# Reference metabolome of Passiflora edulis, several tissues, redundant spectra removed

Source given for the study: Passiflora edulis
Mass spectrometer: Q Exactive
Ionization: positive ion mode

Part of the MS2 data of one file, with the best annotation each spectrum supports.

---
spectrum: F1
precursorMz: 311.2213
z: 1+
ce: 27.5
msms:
  55.0550: 47  # C4H7+
  57.0343: 18  # C3H5O+
  57.0707: 23  # C4H9+
  67.0550: 44  # C5H7+
  69.0706: 51  # C5H9+
  79.0549: 22  # C6H7+
  81.0704: 49  # C6H9+
  83.0861: 33  # C6H11+
  93.0704: 26  # C7H9+
  95.0860: 37  # C7H11+
  107.0858: 21  # C8H11+
  109.1016: 18  # C8H13+
  121.1014: 18  # C9H13+
  135.0440: 100  # C8H7O2+
  161.0959: 47  # C11H13O+
  209.1170: 35  # C12H17O3+
  237.1120: 27
  293.2110: 28  # C18H29O3+ loss of H2O
Assignment: Ion formula C18H31O4+; adduct and structure open.

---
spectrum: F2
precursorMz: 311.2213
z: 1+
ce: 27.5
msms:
  55.0551: 13  # C4H7+
  67.0550: 5  # C5H7+
  69.0706: 3
  71.0863: 10  # C5H11+
  79.0547: 4  # C6H7+
  81.0705: 6  # C6H9+
  83.0861: 7  # C6H11+
  93.0703: 4
  95.0859: 2
  97.1018: 10  # C7H13+
  99.0809: 6  # C6H11O+
  107.0862: 4
  121.0652: 6  # C8H9O+
  125.0963: 7  # C8H13O+
  189.1124: 3
  275.2010: 5  # C18H27O2+ loss of 2 H2O
  293.2108: 100  # C18H29O3+ loss of H2O
  294.2142: 3
Assignment: Ion formula C18H31O4+; adduct and structure open.

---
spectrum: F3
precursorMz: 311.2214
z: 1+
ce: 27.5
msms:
  55.0551: 49  # C4H7+
  67.0550: 99  # C5H7+
  69.0707: 47  # C5H9+
  79.0548: 56  # C6H7+
  81.0705: 100  # C6H9+
  83.0860: 28  # C6H11+
  91.0546: 54  # C7H7+
  93.0704: 62  # C7H9+
  95.0861: 60  # C7H11+
  105.0702: 51  # C8H9+
  107.0859: 51  # C8H11+
  109.1016: 61  # C8H13+
  119.0857: 38  # C9H11+
  121.1013: 29  # C9H13+
  125.0963: 28  # C8H13O+
  133.1010: 34  # C10H13+
  137.0600: 41  # C8H9O2+
  275.2007: 76  # C18H27O2+ loss of 2 H2O
Assignment: Ion formula C18H31O4+; adduct and structure open.
Chance of each structure for C18H30O4 [M+H]+: Sterebin A, CC(=O)C=CC1C(C)(O)C(O)C(O)C2C(C)(C)CCCC21C 24%; other 76%

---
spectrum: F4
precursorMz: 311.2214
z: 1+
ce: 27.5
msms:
  55.0551: 94  # C4H7+
  57.0343: 37  # C3H5O+
  57.0707: 51  # C4H9+
  67.0550: 25  # C5H7+
  69.0706: 100  # C5H9+
  71.0862: 27  # C5H11+
  81.0705: 34  # C6H9+
  83.0861: 95  # C6H11+
  93.0704: 19  # C7H9+
  95.0859: 25  # C7H11+
  97.1016: 65  # C7H13+
  107.0859: 18  # C8H11+
  111.1170: 18  # C8H15+
  121.1014: 16  # C9H13+
  139.0754: 18  # C8H11O2+
  247.2056: 20  # C17H27O+ loss of CH2O2 + H2O
  275.2010: 15  # C18H27O2+ loss of 2 H2O
  293.2106: 64
Assignment: Ion formula C18H31O4+; adduct and structure open.

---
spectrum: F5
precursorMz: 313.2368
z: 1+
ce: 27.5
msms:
  55.0549: 60  # C4H7+
  67.0548: 61  # C5H7+
  70.0493: 88
  71.0861: 65  # C5H11+
  79.0548: 37  # C6H7+
  81.0706: 100  # C6H9+
  83.0860: 41  # C6H11+
  91.0546: 41  # C7H7+
  93.0703: 44  # C7H9+
  95.0860: 58  # C7H11+
  99.0808: 52  # C6H11O+
  105.0700: 34  # C8H9+
  107.0858: 28  # C8H11+
  119.0854: 32  # C9H11+
  135.1170: 27  # C10H15+
  151.1115: 32  # C10H15O+
  277.2157: 100
  295.2257: 52
Assignment: Ion formula C18H33O4+; adduct and structure open.
Chance of each structure for C18H32O4 [M+H]+: CCCCCC(=O)CCCC(=O)CCCCCCCC(=O)O (in silico) 8%; other 92%

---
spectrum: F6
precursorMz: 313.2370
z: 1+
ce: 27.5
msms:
  55.0550: 14  # C4H7+
  67.0550: 19  # C5H7+
  69.0704: 17  # C5H9+
  79.0548: 12  # C6H7+
  81.0705: 19  # C6H9+
  83.0864: 9  # C6H11+
  85.1017: 19  # C6H13+
  91.0545: 12  # C7H7+
  93.0702: 10  # C7H9+
  95.0493: 8  # C6H7O+
  95.0861: 11  # C7H11+
  109.1015: 15  # C8H13+
  113.0963: 10  # C7H13O+
  131.0490: 13  # C9H7O+
  165.1275: 12  # C11H17O+
  277.2159: 29  # C18H29O2+ loss of 2 H2O
  295.2265: 100  # C18H31O3+ loss of H2O
  298.1093: 10
Assignment: Ion C18H33O4+, likely [M+H]+ of C18H32O4; structure open.

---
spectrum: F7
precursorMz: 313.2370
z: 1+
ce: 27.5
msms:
  55.0550: 48  # C4H7+
  67.0550: 92  # C5H7+
  69.0706: 33  # C5H9+
  69.9980: 37
  71.0863: 49  # C5H11+
  79.0549: 32  # C6H7+
  81.0706: 70  # C6H9+
  83.0862: 38  # C6H11+
  91.0547: 32  # C7H7+
  93.0705: 55  # C7H9+
  95.0861: 43  # C7H11+
  99.0811: 37  # C6H11O+
  107.0859: 38  # C8H11+
  109.1013: 50  # C8H13+
  121.1015: 43  # C9H13+
  141.1273: 38  # C9H17O+
  277.2160: 99  # C18H29O2+ loss of 2 H2O
  295.2268: 100  # C18H31O3+ loss of H2O
Assignment: Ion formula C18H33O4+; adduct and structure open.
Chance of each structure for C18H32O4 [M+H]+: CCCCCC(=O)CCCC(=O)CCCCCCCC(=O)O (in silico) 8%; other 92%

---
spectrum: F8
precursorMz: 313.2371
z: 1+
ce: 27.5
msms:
  55.0550: 46  # C4H7+
  57.0706: 41  # C4H9+
  67.0551: 90  # C5H7+
  69.0705: 36  # C5H9+
  71.0863: 100  # C5H11+
  79.0548: 42  # C6H7+
  81.0706: 79  # C6H9+
  93.0702: 41  # C7H9+
  95.0859: 46  # C7H11+
  99.0809: 58  # C6H11O+
  103.0545: 35  # C8H7+
  107.0858: 37  # C8H11+
  109.1014: 42  # C8H13+
  141.1275: 60  # C9H17O+
  277.2166: 69  # C18H29O2+ loss of 2 H2O
  295.2269: 93  # C18H31O3+ loss of H2O
  298.1073: 67
  299.1147: 40
Assignment: Ion formula C18H33O4+; adduct and structure open.
Chance of each structure for C18H32O4 [M+H]+: CCCCCC(=O)CCCC(=O)CCCCCCCC(=O)O (in silico) 8%; other 92%

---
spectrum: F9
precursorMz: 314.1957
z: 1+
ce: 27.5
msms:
  67.0549: 67  # C5H7+
  69.0706: 28  # C5H9+
  79.0548: 54  # C6H7+
  81.0705: 100  # C6H9+
  83.0862: 18  # C6H11+
  91.0547: 23  # C7H7+
  93.0704: 75  # C7H9+
  95.0861: 24  # C7H11+
  107.0859: 37  # C8H11+
  117.0700: 19  # C9H9+
  133.1011: 23  # C10H13+
  149.1329: 43  # C11H17+
  177.1277: 22  # C12H17O+
  195.1378: 56  # C12H19O2+
  227.1176: 22
  296.1862: 30  # C16H26NO4+ loss of H2O
  298.1062: 48
  299.1141: 29
Assignment: Ion formula C16H28NO5+; adduct and structure open.

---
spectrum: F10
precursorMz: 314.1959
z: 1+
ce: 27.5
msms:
  70.0658: 11  # C4H8N+
  91.0547: 4
  92.0580: 2
  100.0761: 44  # C5H10NO+
  128.0706: 100  # C6H10NO2+
  129.0740: 1
  227.1121: 2
  268.1908: 1
  314.1953: 7  # precursor
Assignment: Ion formula C16H28NO5+; adduct and structure open.

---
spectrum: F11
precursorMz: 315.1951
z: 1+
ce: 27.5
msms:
  81.0705: 17  # C6H9+
  95.0860: 15  # C7H11+
  105.0701: 17  # C8H9+
  109.1014: 15  # C8H13+
  143.0854: 14  # C11H11+
  155.0854: 31  # C12H11+
  157.1012: 13  # C12H13+
  171.1169: 13  # C13H15+
  195.1167: 15  # C15H15+
  209.1323: 15  # C16H17+
  211.1481: 23  # C16H19+
  223.1478: 17  # C17H19+ loss of C3H8O3
  241.1950: 25  # C18H25+ loss of C2H2O3
  251.1794: 44  # C19H23+ loss of CH2O2 + H2O
  269.1897: 100  # C19H25O+ loss of CH2O2
  287.2002: 19  # C19H27O2+ loss of CO
  297.1847: 26  # C20H25O2+ loss of H2O
  315.1951: 53  # precursor
Assignment: Ion formula C20H27O3+; adduct and structure open.

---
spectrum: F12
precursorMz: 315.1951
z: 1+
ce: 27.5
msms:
  81.0705: 23  # C6H9+
  91.0546: 16  # C7H7+
  93.0703: 14  # C7H9+
  95.0860: 19  # C7H11+
  105.0701: 16  # C8H9+
  109.1015: 18  # C8H13+
  137.0596: 21  # C8H9O2+
  155.0853: 24  # C12H11+
  171.1167: 14  # C13H15+
  211.1478: 20  # C16H19+
  223.1479: 16  # C17H19+ loss of C3H8O3
  241.1949: 31  # C18H25+ loss of C2H2O3
  251.1794: 42  # C19H23+ loss of CH2O2 + H2O
  269.1897: 100  # C19H25O+ loss of CH2O2
  283.0964: 16
  287.2000: 22
  297.1847: 31  # C20H25O2+ loss of H2O
  315.1949: 49  # precursor
Assignment: Ion formula C20H27O3+; adduct and structure open.

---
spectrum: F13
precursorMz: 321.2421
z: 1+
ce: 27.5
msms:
  55.0550: 75  # C4H7+
  67.0550: 63  # C5H7+
  69.0706: 34  # C5H9+
  79.0548: 48  # C6H7+
  81.0341: 33  # C5H5O+
  81.0705: 56  # C6H9+
  83.0861: 100  # C6H11+
  91.0546: 42  # C7H7+
  93.0704: 53  # C7H9+
  95.0858: 35  # C7H11+
  107.0494: 35  # C7H7O+
  107.0857: 28  # C8H11+
  121.1012: 37  # C9H13+
  145.1011: 34  # C11H13+
  149.0960: 29  # C10H13O+
  163.1116: 50  # C11H15O+
  275.2003: 47  # C18H27O2+ loss of C2H6O
  321.2415: 52  # precursor
Assignment: Ion formula C20H33O3+; adduct and structure open.

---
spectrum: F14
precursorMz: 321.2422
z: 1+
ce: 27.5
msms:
  55.0551: 10  # C4H7+
  67.0550: 6  # C5H7+
  69.0706: 6  # C5H9+
  79.0549: 5  # C6H7+
  81.0705: 10  # C6H9+
  83.0862: 4  # C6H11+
  93.0703: 6  # C7H9+
  95.0860: 11  # C7H11+
  107.0860: 5  # C8H11+
  109.0651: 15  # C7H9O+
  121.1014: 4  # C9H13+
  123.0806: 62  # C8H11O+
  135.0803: 6  # C9H11O+
  137.0961: 4  # C9H13O+
  179.1429: 52  # C12H19O+
  265.1797: 16  # C16H25O3+ loss of C4H8
  303.2323: 5  # C20H31O2+ loss of H2O
  321.2422: 100  # precursor
Assignment: Ion formula C20H33O3+; adduct and structure open.
Chance of each structure for C20H32O3 [M+H]+: 12,15-Epoxy-13,14-dimethyloctadeca-12,14,16-trienoic acid, CC=Cc1oc(CCCCCCCCCCC(=O)O)c(C)c1C 6%; CCCCCc1oc(C=CCCCCCCC(=O)O)c(C)c1C (in silico) 4%; CCCCCCCC=C1C(=O)C=CC1CCCCCCC(=O)O 4%; other 86%

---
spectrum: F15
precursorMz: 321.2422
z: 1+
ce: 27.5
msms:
  55.0551: 10  # C4H7+
  67.0551: 5  # C5H7+
  69.0707: 6  # C5H9+
  79.0548: 4  # C6H7+
  81.0705: 9  # C6H9+
  83.0862: 4  # C6H11+
  93.0704: 6  # C7H9+
  95.0860: 10  # C7H11+
  107.0858: 5  # C8H11+
  109.0650: 9  # C7H9O+
  109.1013: 3  # C8H13+
  119.0855: 3  # C9H11+
  121.1013: 4  # C9H13+
  123.0806: 66  # C8H11O+
  135.0803: 6  # C9H11O+
  265.1798: 23  # C16H25O3+ loss of C4H8
  303.2319: 5  # C20H31O2+ loss of H2O
  321.2422: 100  # precursor
Assignment: Ion formula C20H33O3+; adduct and structure open.

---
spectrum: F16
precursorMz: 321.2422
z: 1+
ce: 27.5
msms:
  55.0551: 58  # C4H7+
  67.0550: 43  # C5H7+
  79.0548: 50  # C6H7+
  81.0705: 48  # C6H9+
  83.0862: 36  # C6H11+
  91.0547: 35  # C7H7+
  93.0704: 47  # C7H9+
  95.0496: 70  # C6H7O+
  95.0860: 27  # C7H11+
  97.1016: 34  # C7H13+
  105.0702: 35  # C8H9+
  107.0858: 52  # C8H11+
  119.0857: 24  # C9H11+
  125.0962: 41  # C8H13O+
  149.0962: 62  # C10H13O+
  163.1118: 36  # C11H15O+
  275.2006: 100  # C18H27O2+ loss of C2H6O
  321.2421: 66  # precursor
Assignment: Ion formula probably C20H33O3+.

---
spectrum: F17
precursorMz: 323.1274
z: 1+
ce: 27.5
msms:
  105.0703: 12  # C8H9+
  137.0597: 55  # C8H9O2+
  146.0362: 12  # C9H6O2+•
  161.0597: 100  # C10H9O2+
  199.0752: 18  # C13H11O2+
  202.0775: 24  # C16H10+•
  203.0853: 40  # C16H11+
  219.0800: 13  # C16H11O+
  220.0882: 12  # C16H12O+•
  231.0802: 58  # C17H11O+ loss of C3H8O3
  232.0871: 11
  248.0827: 28  # C17H12O2+•
  259.0751: 42  # C18H11O2+ loss of C2H8O2
  260.0828: 22  # C18H12O2+•
  263.1066: 29  # C18H15O2+ loss of C2H4O2
  276.0779: 22  # C18H12O3+•
  291.1013: 82  # C19H15O3+ loss of CH4O
  323.1272: 93  # precursor
Assignment: Ion formula C20H19O4+; adduct and structure open.

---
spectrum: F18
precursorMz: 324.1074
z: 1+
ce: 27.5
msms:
  69.0343: 3
  85.0290: 5  # C4H5O2+
  97.0288: 8  # C5H5O2+
  115.0392: 4  # C5H7O3+
  128.0493: 3
  130.0652: 2
  132.0444: 13  # C8H6NO+
  146.0599: 100  # C9H8NO+
  147.0636: 3
  158.0605: 1
  170.0600: 1
  174.0550: 15  # C10H8NO2+
  192.0655: 6  # C10H10NO3+
  196.0759: 2
  242.0812: 2
  288.0862: 2
  306.0970: 5  # C15H16NO6+ loss of H2O
  324.1075: 10  # precursor
Assignment: Ion formula C15H18NO7+; adduct and structure open.

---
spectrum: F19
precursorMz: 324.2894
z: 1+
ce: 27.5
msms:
  55.0550: 6  # C4H7+
  62.0608: 100  # C2H8NO+
  67.0550: 21  # C5H7+
  69.0707: 8  # C5H9+
  79.0547: 4  # C6H7+
  81.0705: 19  # C6H9+
  83.0863: 4
  91.0548: 5  # C7H7+
  93.0702: 3
  95.0859: 14  # C7H11+
  105.0700: 3
  107.0859: 3
  109.1014: 5  # C8H13+
  119.0856: 3
  123.1170: 3
  143.0856: 3
  307.2631: 22  # C20H35O2+ loss of NH3
  324.2902: 13  # precursor
Assignment: [M+H]+ of NAE 18:2, C20H37NO2.

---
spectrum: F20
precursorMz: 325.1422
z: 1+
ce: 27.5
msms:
  91.0547: 10  # C7H7+
  103.0546: 9  # C8H7+
  115.0544: 9  # C9H7+
  117.0700: 9  # C9H9+
  129.0699: 9  # C10H9+
  131.0490: 15  # C9H7O+
  137.0597: 90  # C8H9O2+
  141.0699: 14  # C11H9+
  147.0804: 26  # C10H11O+
  161.0600: 8  # C10H9O2+
  163.0752: 18  # C10H11O2+
  169.0647: 24  # C12H9O+
  175.0753: 100  # C11H11O2+
  189.0907: 13  # C12H13O2+
  191.0814: 45
  201.0910: 12  # C13H13O2+
  307.1279: 14
  325.1425: 70  # precursor
Assignment: Ion formula C20H21O4+; adduct and structure open.
Chance of each structure for C20H22O5 [M+H-H2O]+: COc1cc(C=CCOCC=Cc2ccc(O)c(OC)c2)ccc1O 10%; COc1cc(C2CCc3cc(C=CCO)cc(OC)c3O2)ccc1O 5%; other 85%

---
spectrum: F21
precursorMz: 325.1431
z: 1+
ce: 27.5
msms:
  91.0547: 11  # C7H7+
  103.0545: 8  # C8H7+
  115.0545: 9  # C9H7+
  117.0701: 10  # C9H9+
  119.0856: 9  # C9H11+
  122.0365: 8
  129.0699: 10  # C10H9+
  131.0491: 16  # C9H7O+
  132.0570: 8
  137.0596: 93  # C8H9O2+
  141.0697: 17  # C11H9+
  147.0803: 30  # C10H11O+
  163.0754: 16  # C10H11O2+
  169.0647: 24  # C12H9O+
  175.0753: 100  # C11H11O2+
  189.0908: 13  # C12H13O2+
  201.0910: 14  # C13H13O2+
  325.1425: 61  # precursor
Assignment: Ion formula C20H21O4+; adduct and structure open.

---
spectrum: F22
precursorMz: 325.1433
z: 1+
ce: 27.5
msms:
  81.0704: 8  # C6H9+
  91.0547: 14  # C7H7+
  103.0545: 8  # C8H7+
  115.0545: 11  # C9H7+
  117.0702: 11  # C9H9+
  119.0857: 12  # C9H11+
  122.0363: 10  # C7H6O2+•
  129.0699: 12  # C10H9+
  131.0493: 17  # C9H7O+
  137.0597: 96  # C8H9O2+
  141.0699: 18  # C11H9+
  147.0804: 33  # C10H11O+
  163.0754: 16  # C10H11O2+
  169.0647: 29  # C12H9O+
  175.0753: 100  # C11H11O2+
  189.0906: 12  # C12H13O2+
  201.0911: 11  # C13H13O2+
  325.1428: 61  # precursor
Assignment: Ion formula C20H21O4+; adduct and structure open.

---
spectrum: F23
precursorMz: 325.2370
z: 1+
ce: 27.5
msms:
  55.0551: 94  # C4H7+
  67.0550: 73  # C5H7+
  69.0707: 33  # C5H9+
  73.0655: 75  # C4H9O+
  79.0549: 53  # C6H7+
  81.0705: 66  # C6H9+
  83.0861: 58  # C6H11+
  91.0547: 51  # C7H7+
  93.0704: 59  # C7H9+
  95.0495: 56  # C6H7O+
  95.0860: 39  # C7H11+
  105.0701: 45  # C8H9+
  107.0858: 52  # C8H11+
  149.0960: 37  # C10H13O+
  223.1326: 39  # C13H19O3+
  275.2003: 100  # C18H27O2+ loss of CH6O2
  293.2109: 45  # C18H29O3+ loss of CH4O
  307.2258: 33
Assignment: Ion formula C19H33O4+; adduct and structure open.

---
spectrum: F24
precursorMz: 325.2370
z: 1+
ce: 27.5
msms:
  55.0550: 32  # C4H7+
  57.0343: 20  # C3H5O+
  67.0550: 94  # C5H7+
  69.0706: 33  # C5H9+
  79.0548: 49  # C6H7+
  81.0705: 100  # C6H9+
  83.0861: 25  # C6H11+
  91.0547: 30  # C7H7+
  93.0704: 53  # C7H9+
  95.0859: 82  # C7H11+
  105.0702: 16  # C8H9+
  107.0858: 26  # C8H11+
  109.1014: 35  # C8H13+
  121.1014: 42  # C9H13+
  133.1011: 23  # C10H13+
  135.1168: 25  # C10H15+
  193.0493: 18
  325.2327: 43
Assignment: Ion formula C19H33O4+; adduct and structure open.

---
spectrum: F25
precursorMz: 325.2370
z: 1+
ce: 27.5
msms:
  55.0550: 39  # C4H7+
  67.0550: 100  # C5H7+
  69.0705: 38  # C5H9+
  71.0499: 80  # C4H7O+
  79.0549: 58  # C6H7+
  81.0705: 100  # C6H9+
  83.0862: 37  # C6H11+
  91.0547: 56  # C7H7+
  93.0704: 58  # C7H9+
  95.0860: 73  # C7H11+
  105.0702: 47  # C8H9+
  107.0859: 37  # C8H11+
  109.1015: 43  # C8H13+
  119.0854: 40  # C9H11+
  121.1013: 38  # C9H13+
  133.1009: 29  # C10H13+
  275.2003: 100  # C18H27O2+ loss of CH6O2
  307.2263: 61
Assignment: Ion formula C19H33O4+; adduct and structure open.

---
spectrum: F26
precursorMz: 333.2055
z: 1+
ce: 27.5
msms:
  67.0548: 19  # C5H7+
  69.9063: 29
  81.0705: 22  # C6H9+
  91.0546: 19  # C7H7+
  93.0703: 19  # C7H9+
  95.0860: 23  # C7H11+
  98.9843: 32
  105.0699: 15  # C8H9+
  109.1015: 41  # C8H13+
  131.0854: 16  # C10H11+
  137.0958: 28  # C9H13O+
  191.1064: 14  # C12H15O2+
  241.1950: 38  # C18H25+ loss of C2H4O4
  259.2060: 22  # C18H27O+ loss of C2H2O3
  269.1897: 93  # C19H25O+ loss of CH2O2 + H2O
  287.2004: 100  # C19H27O2+ loss of CH2O2
  315.1955: 63  # C20H27O3+ loss of H2O
  333.2056: 27  # precursor
Assignment: Ion formula C20H29O4+; adduct and structure open.

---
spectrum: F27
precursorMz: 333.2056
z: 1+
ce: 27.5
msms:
  81.0705: 25  # C6H9+
  95.0861: 18  # C7H11+
  98.9845: 25
  109.1015: 37  # C8H13+
  137.0599: 21  # C8H9O2+
  137.0959: 29  # C9H13O+
  167.0705: 18  # C9H11O3+
  191.1066: 17  # C12H15O2+
  241.1949: 41  # C18H25+ loss of C2H4O4
  251.1792: 20  # C19H23+ loss of CH6O4
  259.1189: 22
  259.2066: 16  # C18H27O+ loss of C2H2O3
  269.1899: 94  # C19H25O+ loss of CH2O2 + H2O
  287.2004: 100  # C19H27O2+ loss of CH2O2
  291.1453: 37
  302.1246: 23
  315.1953: 63  # C20H27O3+ loss of H2O
  333.2060: 25  # precursor
Assignment: Ion formula C20H29O4+; adduct and structure open.

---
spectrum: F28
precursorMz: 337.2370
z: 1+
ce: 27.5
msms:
  55.0551: 42  # C4H7+
  67.0550: 82  # C5H7+
  69.0706: 31  # C5H9+
  79.0548: 51  # C6H7+
  81.0705: 77  # C6H9+
  91.0547: 48  # C7H7+
  93.0704: 54  # C7H9+
  95.0859: 51  # C7H11+
  105.0702: 47  # C8H9+
  107.0859: 40  # C8H11+
  109.1016: 39  # C8H13+
  119.0856: 25  # C9H11+
  121.1014: 19  # C9H13+
  133.1012: 59  # C10H13+
  151.1117: 46  # C10H15O+
  273.1844: 38
  291.1952: 100  # C18H27O3+ loss of C2H6O
  337.2373: 25  # precursor
Assignment: Ion formula C20H33O4+; adduct and structure open.

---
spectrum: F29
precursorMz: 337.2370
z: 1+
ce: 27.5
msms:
  55.0551: 46  # C4H7+
  57.0343: 21  # C3H5O+
  67.0550: 94  # C5H7+
  69.0706: 45  # C5H9+
  79.0548: 45  # C6H7+
  81.0705: 100  # C6H9+
  83.0861: 23  # C6H11+
  91.0547: 48  # C7H7+
  93.0703: 59  # C7H9+
  95.0860: 69  # C7H11+
  105.0702: 42  # C8H9+
  107.0859: 41  # C8H11+
  109.1015: 42  # C8H13+
  133.1012: 53  # C10H13+
  151.1117: 42  # C10H15O+
  273.1849: 24  # C18H25O2+ loss of C2H8O2
  291.1953: 52  # C18H27O3+ loss of C2H6O
  337.2367: 21  # precursor
Assignment: Ion formula C20H33O4+; adduct and structure open.
